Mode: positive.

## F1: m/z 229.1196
229.1181:8[C10H17N2O4+ precursor] 211.1075:100[C10H15N2O3+ (loss of H2O)] 169.0960:22[C8H13N2O2+ (loss of C2H4O2)] 155.1148:5 141.1008:34[C7H13N2O+ (loss of C3H4O3)] 113.1065:5[C6H13N2+] 113.0330:8[C4H5N2O2+] 98.0231:4[C4H4NO2+] 96.0796:6[C6H10N+] 85.0379:10
Result: Ion C10H17N2O4+, likely [M+H]+ of C10H16N2O4; structure open. Confidence 0.98. tR 123 s.
Candidates for C10H16N2O4 [M+H]+, with the chance of each: CC(C)CC1NC(=O)C(CC(=O)O)NC1=O (21%); 2-(5-butan-2-yl-3,6-dioxopiperazin-2-yl)acetic acid, CCC(C)C1NC(=O)C(CC(=O)O)NC1=O (in silico) (4%); something else (75%)

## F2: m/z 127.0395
127.0381:24[C6H7O3+ precursor] 109.0272:20[C6H5O2+ (loss of H2O)] 99.0432:29[C5H7O2+ (loss of CO)] 87.0069:17[C3H3O3+ (loss of C3H4)] 85.0279:15[C4H5O2+ (loss of C2H2O)] 71.0479:13[C4H7O+ (loss of C2O2)] 68.9963:58[C3HO2+ (loss of C3H6O)] 67.0170:13[C4H3O+ (loss of C2H4O2)] 65.0380:35[C5H5+ (loss of CH2O3)] 57.0321:5[C3H5O+ (loss of C3H2O2)] 53.0378:25[C4H5+ (loss of C2H2O3)] 43.0535:6[C3H7+ (loss of C3O3)] 43.0168:100[C2H3O+ (loss of C4H4O2)]
Result: The ion is C6H7O3+. Confidence 0.99. tR 127 s.

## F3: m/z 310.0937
292.0812:24[C14H14NO6+ (loss of H2O)] 274.0696:34[C14H12NO5+ (loss of 2 H2O)] 246.0768:17 228.0653:26[C13H10NO3+ (loss of CH6O4)] 212.0718:17 202.0876:18 160.0392:17 155.0339:15 154.0483:13[C7H8NO3+] 153.0419:33[C7H7NO3+•] 139.0381:35[C7H7O3+] 138.0544:100[C7H8NO2+] 136.0384:86[C7H6NO2+] 110.0588:18[C6H8NO+]
Result: Ion C14H16NO7+, likely [M+H]+ of C14H15NO7; structure open. Confidence 0.95. tR 132 s.

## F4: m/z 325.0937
205.0128:24 149.0220:21[C8H5O3+] 137.0222:23[C7H5O3+] 133.0273:20[C8H5O2+] 127.0378:32[C6H7O3+] 111.0429:24[C6H7O2+] 83.0113:30[C4H3O2+] 81.0322:33[C5H5O+] 71.0114:32[C3H3O2+] 69.0330:100[C4H5O+] 68.9957:20[C3HO2+] 55.0165:28[C3H3O+] 43.0168:72[C2H3O+] 41.0370:20
Result: Ion C15H17O8+, likely [M+H]+ of C15H16O8; structure open. Confidence 0.93. tR 139 s.

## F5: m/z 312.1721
294.1603:10 269.1478:5 268.1445:61 251.1180:4 225.1019:32[C14H13N2O+ (loss of C4H9NO)] 224.0530:4 223.1221:100[C15H15N2+ (loss of C3H7NO2)] 221.1067:11[C15H13N2+ (loss of C3H9NO2)] 208.0979:4 208.0750:24[C14H10NO+] 197.1066:19[C13H13N2+] 192.0789:6[C14H10N+] 113.0705:6[C5H9N2O+] 44.0488:9[C2H6N+]
Result: The ion is C18H22N3O2+. Confidence 1.00. tR 141 s.

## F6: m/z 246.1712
228.0747:11 184.0742:6 172.0478:8 159.0123:7 158.0771:19 139.0371:5 128.1064:7[C7H14NO+] 97.9899:6 87.0938:10 85.0276:100[C4H5O2+] 84.9605:5 82.0518:14 81.0444:22 60.0795:9[C3H10N+]
Result: The ion is C12H24NO4+. Confidence 0.93. tR 145 s.

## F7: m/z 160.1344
135.0804:27 133.0717:18 118.1228:27 101.0133:39 100.1115:52[C6H14N+ (loss of C2H4O2)] 83.0850:69[C6H11+ (loss of C2H7NO2)] 77.0378:21[C6H5+ (loss of C2H13NO2)] 68.9641:18 64.9683:21 60.0431:35[C2H6NO+] 56.9635:38 55.0534:100[C4H7+] 43.0168:55[C2H3O+] 41.0371:38
Result: The ion is C8H18NO2+. Confidence 0.98. tR 152 s.

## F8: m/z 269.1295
223.1262:47 207.0906:57[C14H11N2+ (loss of C2H6O2)] 196.1089:43 183.0915:32 182.0952:81[C13H12N+ (loss of C3H5NO2)] 180.0804:36[C13H10N+ (loss of C3H7NO2)] 178.0781:36 169.0864:67[C12H11N+•] 167.0716:100[C12H9N+•] 165.0688:72[C13H9+] 155.0713:45[C11H9N+•] 152.0606:32[C12H8+•] 56.0485:68[C3H6N+] 42.0331:42[C2H4N+]
Result: Ion C16H17N2O2+, likely [M+H]+ of C16H16N2O2; structure open. Confidence 0.90. tR 158 s.
Candidates for C16H16N2O2 [M+H]+, with the chance of each: Lysergic acid, CN1CC(C(=O)O)C=C2c3cccc4[nH]cc(c34)CC21 (46%); Rugulovasine B, CNC1Cc2c[nH]c3cccc(c23)C12C=C(C)C(=O)O2 (7%); CN1CC(C(=O)O)=CC2c3cccc4[nH]cc(c34)CC21 (4%); something else (43%)

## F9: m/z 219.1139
148.0760:4 146.0966:14 133.9096:6 128.0561:8 120.0805:100[C8H10N+ (loss of C4H5NO2)] 118.0650:3 113.0331:6[C4H5N2O2+] 103.0520:11 77.0366:6 72.0433:12[C3H6NO+] 44.0485:9[C2H6N+]
Result: Ion C12H15N2O2+, likely [M+H]+ of C12H14N2O2; structure open. Confidence 0.96. tR 159 s.
Candidates for C12H14N2O2 [M+H]+, with the chance of each: Cyclo(L-Phe-Ala), CC1NC(=O)C(Cc2ccccc2)NC1=O (45%); something else (55%)

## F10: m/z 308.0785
308.0754:100[C14H14NO7+ precursor] 290.8008:20 290.0661:41 272.0897:21 272.0550:50[C14H10NO5+ (loss of 2 H2O)] 267.0256:17 228.0641:40[C13H10NO3+ (loss of CH4O4)] 188.0318:63[C10H6NO3+] 164.8720:13 164.0327:40[C8H6NO3+] 154.0481:39[C7H8NO3+] 148.0830:18 136.0378:99[C7H6NO2+] 127.0403:27[C9H5N+•]
Result: The ion is C14H14NO7+. Confidence 0.97. tR 159 s.

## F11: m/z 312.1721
312.1692:5[C18H22N3O2+ precursor] 294.1591:18[C18H20N3O+ (loss of H2O)] 268.1448:45 253.1204:3 225.1020:21[C14H13N2O+ (loss of C4H9NO)] 223.1221:100[C15H15N2+ (loss of C3H7NO2)] 221.1054:5[C15H13N2+ (loss of C3H9NO2)] 208.0954:5 208.0760:18 197.1071:14[C13H13N2+] 180.0799:6[C13H10N+] 44.0484:12[C2H6N+]
Result: The ion is C18H22N3O2+. Class: Ergoline and derivatives. Confidence 1.00. tR 162 s.

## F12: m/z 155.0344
155.0339:66[C7H7O4+ precursor] 137.0433:18 127.0380:83[C6H7O3+ (loss of CO)] 112.0243:8 109.0270:19[C6H5O2+ (loss of CH2O2)] 90.9927:12 83.0111:88 81.0327:11[C5H5O+ (loss of C2H2O3)] 71.0476:14[C4H7O+ (loss of C3O3)] 71.0117:100[C3H3O2+ (loss of C4H4O2)] 53.0376:23[C4H5+] 51.9381:7 43.0173:21[C2H3O+] 42.0335:7
Result: Ion C7H7O4+, likely [M+H]+ of C7H6O4; structure open. Confidence 0.90. tR 164 s.
Candidates for C7H6O4 [M+H]+, with the chance of each: 2-(3-hydroxy-4-oxopyran-2-yl)acetaldehyde, O=CCc1occc(=O)c1O (17%); 3-methyl-4-oxopyran-2-carboxylic acid, Cc1c(C(=O)O)occc1=O (10%); Cc1oc(C=O)cc(=O)c1O (in silico) (4%); something else (69%)

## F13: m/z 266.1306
210.1003:9[C13H12N3+ (loss of C3H4O)] 197.0698:9[C12H9N2O+ (loss of C4H7N)] 183.0903:9[C12H11N2+ (loss of C4H5NO)] 169.0760:21 154.0644:19[C11H8N+] 150.0770:38[C8H10N2O+•] 149.0703:66[C8H9N2O+] 130.0648:100[C9H8N+] 121.0750:49[C7H9N2+] 94.0646:25[C6H8N+] 81.0442:36[C4H5N2+] 80.0483:9[C5H6N+] 77.0377:12[C6H5+] 54.0331:14[C3H4N+]
Result: Ion C16H16N3O+, likely [M+H]+ of C16H15N3O; structure open. Confidence 0.96. tR 165 s.

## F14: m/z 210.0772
192.0643:6[C10H10NO3+ (loss of H2O)] 192.0396:5 164.0193:5 154.0483:15[C7H8NO3+ (loss of C3H4O)] 136.0384:100[C7H6NO2+ (loss of C3H6O2)] 124.9887:9 108.0442:12[C6H6NO+] 87.0993:6 57.0327:8[C3H5O+]
Result: Ion C10H12NO4+, likely [M+H]+ of C10H11NO4; structure open. Class: Benzene and substituted derivatives. Confidence 0.97. tR 165 s.
Candidates for C10H11NO4 [M+H]+, with the chance of each: 2-hydroxy-5-(propanoylamino)benzoic acid, CCC(=O)Nc1ccc(O)c(C(=O)O)c1 (12%); something else (88%)

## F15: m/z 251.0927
251.0907:28[C13H15O5+ precursor] 233.0802:100[C13H13O4+ (loss of H2O)] 218.0544:16[C12H10O4+•] 215.0716:22 201.0550:59 190.0623:16[C11H10O3+•] 189.0870:12 187.0758:14 183.0431:13[C12H7O2+ (loss of CH8O3)] 174.0664:20[C11H10O2+•] 173.0596:29 163.0765:20 159.0780:12 91.0526:21[C7H7+]
Result: The ion is C13H15O5+. Confidence 0.99. tR 171 s.
Candidates for C13H14O5 [M+H]+, with the chance of each: Citrinin, CC1=C2C(=COC(C)C2C)C(=O)C(C(=O)O)=C1O (26%); 4-acetyl-8-hydroxy-6-methoxy-5-methylisocoumarin, COc1cc(O)c2c(c1C)C(C(C)=O)COC2=O (9%); something else (65%)

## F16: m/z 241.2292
241.2272:27[C14H29N2O+ precursor] 224.2007:92 199.2168:81 195.1124:10 182.1884:8[C12H24N+ (loss of C2H5NO)] 142.1221:85[C8H16NO+ (loss of C6H13N)] 100.1116:100[C6H14N+] 98.0963:7[C6H12N+] 83.0853:57[C6H11+] 81.0318:6 72.0436:17[C3H6NO+] 71.0728:7 60.0434:45[C2H6NO+] 55.0533:70[C4H7+]
Result: Ion C14H29N2O+, likely [M+H]+ of C14H28N2O; structure open. Confidence 0.95. tR 173 s.

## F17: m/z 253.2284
253.2299:40 236.2013:43 211.2164:92[C13H27N2+ (loss of C2H2O)] 194.1887:29[C13H24N+ (loss of C2H5NO)] 183.1469:94[C10H19N2O+ (loss of C5H10)] 142.1223:56[C8H16NO+] 141.1364:77 140.1309:33 97.0886:30 95.0846:100[C7H11+] 86.0959:75[C5H12N+] 72.0432:38[C3H6NO+] 55.0529:38[C4H7+] 44.0482:37[C2H6N+]
Result: Ion C15H29N2O+, likely [M+H]+ of C15H28N2O; structure open. Confidence 0.79. tR 188 s.

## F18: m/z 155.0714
155.0708:18[C8H11O3+ precursor] 128.0567:6 119.0484:5[C8H7O+ (loss of 2 H2O)] 113.0219:46[C5H5O3+ (loss of C3H6)] 109.0630:24[C7H9O+ (loss of CH2O2)] 108.9978:6 108.9598:6 99.0083:7 85.0275:100[C4H5O2+ (loss of C4H6O)] 81.0689:15[C6H9+ (loss of C2H2O3)] 67.0529:9[C5H7+ (loss of C3H4O3)] 43.0537:22[C3H7+] 43.0166:6[C2H3O+] 41.0372:20
Result: The ion is C8H11O3+. Confidence 1.00. tR 195 s.

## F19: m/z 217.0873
187.0380:9[C11H7O3+ (loss of C2H6)] 159.0450:8 155.0489:13[C11H7O+ (loss of C2H6O2)] 145.0640:13[C10H9O+ (loss of C3H4O2)] 139.0540:10[C11H7+ (loss of C2H6O3)] 131.0492:38[C9H7O+ (loss of C4H6O2)] 129.0681:40[C10H9+ (loss of C3H4O3)] 128.0605:100[C10H8+•] 127.0529:23[C10H7+ (loss of C3H6O3)] 115.0536:30[C9H7+] 107.0479:7[C7H7O+] 103.0521:19 79.0528:7[C6H7+] 51.0213:12
Result: The ion is C13H13O3+. Confidence 1.00. tR 214 s.

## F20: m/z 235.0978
174.0665:16[C11H10O2+•] 157.0640:23[C11H9O+ (loss of C2H6O3)] 145.0636:11[C10H9O+ (loss of C3H6O3)] 144.0559:12[C10H8O+•] 141.0695:10[C11H9+ (loss of C2H6O4)] 139.0535:10[C11H7+ (loss of C2H8O4)] 131.0486:40[C9H7O+] 129.0681:24[C10H9+] 128.0606:100[C10H8+•] 127.0532:51[C10H7+] 115.0530:35[C9H7+] 103.0523:10 91.0528:13[C7H7+] 77.0377:16[C6H5+]
Result: The ion is C13H15O4+. Confidence 1.00. tR 217 s.

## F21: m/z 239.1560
192.0800:79 183.0926:39 182.0953:56[C13H12N+ (loss of C3H7N)] 181.0880:21[C13H11N+•] 180.0806:47 168.0809:63 167.0718:100[C12H9N+•] 165.0697:28[C13H9+ (loss of C3H10N2)] 154.0650:73[C11H8N+ (loss of C5H11N)] 143.0722:26[C10H9N+•] 141.0691:25[C11H9+ (loss of C5H10N2)] 130.0626:23 115.0527:35[C9H7+] 42.0327:40[C2H4N+]
Result: The ion is C16H19N2+. Class: Ergoline and derivatives. Confidence 1.00. tR 217 s.

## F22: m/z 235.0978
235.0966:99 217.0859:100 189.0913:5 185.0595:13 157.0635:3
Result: Unassigned. tR 219 s.

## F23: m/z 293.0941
275.0824:16 247.0862:43[C16H11N2O+ (loss of CH2O2)] 246.0768:9 229.0753:7[C16H9N2+ (loss of CH2O2 + H2O)] 220.0937:7 219.0914:100[C15H11N2+ (loss of C2H2O3)] 219.0550:9 218.0829:19[C15H10N2+•] 204.0781:16[C15H10N+ (loss of C2H3NO3)] 191.0688:14 182.0723:5 168.0550:14[C12H8O+•] 167.0855:16 43.0174:5[C2H3O+]
Result: Ion C17H13N2O3+, likely [M+H]+ of C17H12N2O3; structure open. Confidence 0.93. tR 225 s.

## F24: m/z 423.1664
299.1278:45 281.1172:79 271.1317:47[C17H19O3+] 257.1177:61 255.1379:48 253.1226:40 241.1230:53 237.1260:36[C17H17O+] 211.1101:100[C15H15O+] 209.0959:45[C15H13O+] 201.0916:45 199.1115:33[C14H15O+] 197.0958:37[C14H13O+] 155.0847:44[C12H11+]
Result: Ion C21H27O9+, likely [M+H]+ of C21H26O9; structure open. Confidence 0.94. tR 228 s.

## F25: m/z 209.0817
160.0511:45[C10H8O2+•] 148.0507:21[C9H8O2+•] 147.0433:60[C9H7O2+ (loss of C2H6O2)] 131.0478:69[C9H7O+ (loss of C2H6O3)] 130.0395:21[C9H6O+•] 120.0561:25[C8H8O+•] 115.0527:27[C9H7+ (loss of C2H6O4)] 107.0476:20[C7H7O+] 103.0533:68[C8H7+] 102.0452:84[C8H6+•] 91.0534:44[C7H7+] 77.0378:100[C6H5+] 68.9959:36[C3HO2+] 65.0376:24[C5H5+]
Result: The ion is C11H13O4+. Confidence 1.00. tR 239 s.

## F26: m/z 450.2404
450.2376:100[C26H32N3O4+ precursor] 422.2427:10[C25H32N3O3+ (loss of CO)] 405.2163:59[C25H29N2O3+ (loss of CH3NO)] 403.1987:6[C25H27N2O3+ (loss of CH5NO)] 268.0992:6 244.0974:8[C17H12N2+•] 174.1272:20[C12H16N+] 162.1264:32[C11H16N+] 151.0858:8[C8H11N2O+] 147.1030:6[C10H13N+•] 138.1260:15[C9H16N+] 134.0953:7[C9H12N+] 123.0903:6[C7H11N2+] 96.0799:8[C6H10N+]
Result: Ion C26H32N3O4+, likely [M+H]+ of C26H31N3O4; structure open. Confidence 0.96. tR 242 s.
Candidates for C26H31N3O4 [M+H]+, with the chance of each: Cycloexpansamine A, CC1(C)CC(=O)c2c(O)ccc3c2N1C(=O)C31CC23CN4CCCC4(CC2C1(C)C)C(=O)N3 (12%); something else (88%)

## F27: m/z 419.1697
419.1674:55[C20H28NaO8+ precursor] 375.1762:17[C19H28NaO6+ (loss of CO2)] 358.1680:4 357.1663:100[C19H26NaO5+ (loss of CH2O3)] 313.1767:14[C18H26NaO3+]
Result: Ion C20H28NaO8+, likely [M+Na]+ of C20H28O8; structure open. Confidence 0.91. tR 247 s.
Candidates for C20H28O8 [M+Na]+, with the chance of each: C=C1C2=CC(=O)C(C)(CC3OC(O)(C(C)CC)C(C)(C(=O)O)C3C(O)C1O)O2 (10%); something else (90%)

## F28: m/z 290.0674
290.0649:100[C14H12NO6+ precursor] 272.0540:73[C14H10NO5+ (loss of H2O)] 258.0887:3 246.0769:3 244.0600:16[C13H10NO4+ (loss of CH2O2)] 188.0334:16[C10H6NO3+] 160.0388:12[C9H6NO2+] 105.0330:2
Result: Ion C14H12NO6+, likely [M+H]+ of C14H11NO6; structure open. Confidence 0.94. tR 248 s.

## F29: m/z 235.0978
174.0696:67 147.0811:16 141.0703:21 139.0539:32[C11H7+ (loss of C2H8O4)] 131.0481:71[C9H7O+] 130.0391:16 129.0686:37[C10H9+] 128.0609:100[C10H8+•] 127.0528:49[C10H7+] 116.0619:25[C9H8+•] 115.0527:15[C9H7+] 108.0552:14[C7H8O+•] 107.0486:34[C7H7O+] 103.0522:23
Result: Ion C13H15O4+, likely [M+H]+ of C13H14O4; structure open. Confidence 0.91. tR 251 s.

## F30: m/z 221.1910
203.1788:39[C15H23+ (loss of H2O)] 175.0745:18 161.1328:23 151.1101:15[C10H15O+ (loss of C5H10)] 149.1317:24[C11H17+ (loss of C4H8O)] 135.1165:100[C10H15+ (loss of C5H10O)] 133.0999:29[C10H13+ (loss of C5H12O)] 123.1155:14[C9H15+ (loss of C6H10O)] 109.0997:37[C8H13+] 107.0837:53[C8H11+] 105.0688:16[C8H9+] 81.0690:64[C6H9+] 71.0472:18 43.0537:70[C3H7+]
Result: The ion is C15H25O+. Confidence 1.00. tR 259 s.

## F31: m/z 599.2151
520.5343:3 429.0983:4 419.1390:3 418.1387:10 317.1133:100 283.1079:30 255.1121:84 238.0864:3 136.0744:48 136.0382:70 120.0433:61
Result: Not annotated. tR 263 s.

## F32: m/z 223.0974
177.0515:7 176.0462:100[C10H8O3+•] 158.0369:5 149.0586:9[C9H9O2+ (loss of C3H6O2)] 147.0435:23[C9H7O2+ (loss of C3H8O2)] 131.0480:36[C9H7O+ (loss of C3H8O3)] 130.0402:30[C9H6O+•] 115.0521:7 107.0479:16[C7H7O+] 106.0388:15 103.0531:12[C8H7+] 102.0449:43[C8H6+•] 101.0392:7 77.0375:5[C6H5+]
Result: Ion C12H15O4+, likely [M+H]+ of C12H14O4; structure open. Confidence 0.92. tR 271 s.

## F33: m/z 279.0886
153.0538:57[C8H9O3+] 149.0700:5 149.0215:12[C8H5O3+] 135.0439:6[C8H7O2+] 127.8764:3 127.0377:100[C6H7O3+] 125.0609:6 69.0329:17[C4H5O+]
Result: Ion C14H15O6+, likely [M+H]+ of C14H14O6; structure open. Confidence 0.99. tR 294 s.
Candidates for C14H14O6 [M+H]+, with the chance of each: Cc1cc(O)c(C(C)c2c(O)cc(C)oc2=O)c(=O)o1 (21%); Cc1cc(OCCOc2cc(C)oc(=O)c2)cc(=O)o1 (3%); something else (76%)

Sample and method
Sample origin: Aspergillus parvulus
Acquired on: 6545 Q-TOF LC/MS
Sample: strain: IBT 22039; setting: agar plate screening; medium: potato dextrose agar
Dataset: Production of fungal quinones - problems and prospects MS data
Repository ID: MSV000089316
